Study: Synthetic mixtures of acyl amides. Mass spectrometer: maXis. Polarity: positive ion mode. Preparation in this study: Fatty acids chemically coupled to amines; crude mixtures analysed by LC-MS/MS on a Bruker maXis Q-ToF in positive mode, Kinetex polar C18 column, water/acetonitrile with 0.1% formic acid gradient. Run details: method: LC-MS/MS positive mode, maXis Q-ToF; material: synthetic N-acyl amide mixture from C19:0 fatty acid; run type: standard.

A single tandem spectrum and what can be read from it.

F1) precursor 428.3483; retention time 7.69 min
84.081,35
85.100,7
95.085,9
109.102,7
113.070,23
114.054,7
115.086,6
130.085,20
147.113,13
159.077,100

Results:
F1 (428.3483): [M+H]+ of C23H45N3O4; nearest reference CCCCCCCCCCCCCCCCC(=O)NC(CCCNC(N)=O)C(=O)O, or a close isomer. Chain, branch and double-bond positions are not determined.
Peak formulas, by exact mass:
85.100 C6H13+
95.085 C7H11+
109.102 C8H13+
113.070 C5H9N2O+
114.054 C5H8NO2+
115.086 C5H11N2O+
159.077 C6H11N2O3+
